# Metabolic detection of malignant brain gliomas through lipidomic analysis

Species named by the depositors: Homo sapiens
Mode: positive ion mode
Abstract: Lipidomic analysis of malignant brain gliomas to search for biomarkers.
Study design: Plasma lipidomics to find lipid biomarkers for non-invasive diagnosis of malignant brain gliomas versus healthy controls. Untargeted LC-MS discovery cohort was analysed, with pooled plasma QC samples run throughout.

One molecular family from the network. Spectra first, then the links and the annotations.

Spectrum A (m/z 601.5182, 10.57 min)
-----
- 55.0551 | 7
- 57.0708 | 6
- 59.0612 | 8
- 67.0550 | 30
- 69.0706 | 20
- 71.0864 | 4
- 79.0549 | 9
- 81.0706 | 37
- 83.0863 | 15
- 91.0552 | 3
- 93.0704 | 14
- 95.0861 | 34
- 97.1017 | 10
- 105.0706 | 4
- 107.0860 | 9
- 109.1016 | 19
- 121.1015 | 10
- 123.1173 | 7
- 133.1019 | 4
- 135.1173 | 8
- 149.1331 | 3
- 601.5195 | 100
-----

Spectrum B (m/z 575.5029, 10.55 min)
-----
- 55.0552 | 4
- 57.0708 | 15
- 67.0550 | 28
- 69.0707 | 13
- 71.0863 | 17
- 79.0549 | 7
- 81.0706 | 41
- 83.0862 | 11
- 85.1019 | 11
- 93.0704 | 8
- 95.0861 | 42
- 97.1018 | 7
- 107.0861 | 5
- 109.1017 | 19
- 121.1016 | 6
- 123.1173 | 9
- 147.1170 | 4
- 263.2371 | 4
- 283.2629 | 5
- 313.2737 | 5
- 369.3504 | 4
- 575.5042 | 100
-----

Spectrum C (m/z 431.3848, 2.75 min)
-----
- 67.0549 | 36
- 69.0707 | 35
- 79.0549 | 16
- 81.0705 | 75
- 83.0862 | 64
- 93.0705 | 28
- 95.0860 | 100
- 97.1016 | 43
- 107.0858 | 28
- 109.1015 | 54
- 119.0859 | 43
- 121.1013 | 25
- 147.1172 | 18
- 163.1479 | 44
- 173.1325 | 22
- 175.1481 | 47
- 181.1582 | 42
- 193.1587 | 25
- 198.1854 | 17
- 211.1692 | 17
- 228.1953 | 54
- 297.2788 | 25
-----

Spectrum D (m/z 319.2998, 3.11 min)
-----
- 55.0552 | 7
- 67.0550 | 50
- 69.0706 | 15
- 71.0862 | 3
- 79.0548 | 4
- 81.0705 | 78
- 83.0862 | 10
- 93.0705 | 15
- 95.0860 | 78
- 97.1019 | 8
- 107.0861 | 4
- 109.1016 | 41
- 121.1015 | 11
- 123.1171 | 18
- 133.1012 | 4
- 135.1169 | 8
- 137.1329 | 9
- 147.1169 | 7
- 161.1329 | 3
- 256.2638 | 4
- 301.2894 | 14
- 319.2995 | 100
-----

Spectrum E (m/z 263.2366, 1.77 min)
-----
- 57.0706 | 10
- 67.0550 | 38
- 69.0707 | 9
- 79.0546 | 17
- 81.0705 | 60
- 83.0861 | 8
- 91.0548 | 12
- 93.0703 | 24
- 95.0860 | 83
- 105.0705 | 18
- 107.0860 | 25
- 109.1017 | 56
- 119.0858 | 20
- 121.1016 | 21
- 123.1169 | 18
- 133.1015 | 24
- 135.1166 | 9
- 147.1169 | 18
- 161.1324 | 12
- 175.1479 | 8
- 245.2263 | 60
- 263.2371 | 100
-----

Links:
D to A: +282.2185, +C17H30O3
B to A: +26.0153, +C2H2
C to A: +170.1334, +C10H18O2
E to D: +56.0632, +C4H8

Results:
A: Likely formula C39H70O5 ([M+H-H2O]+, ion C39H69O4+). Likely class: Glycerolipids. Confidence 0.91.
D: Composition C22H39O+; not identified further.
B: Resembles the [M+H-H2O]+ spectrum of DG 34:1 (m/z 577.5190); the precursor differs by -H2. Ion formula C37H67O4+. Treat the relationship as a lead only.
C: Formula C29H50O2 ([M+H]+), rings plus double bonds: 5. No structure assigned.
E: Composition C18H31O+; not identified further.
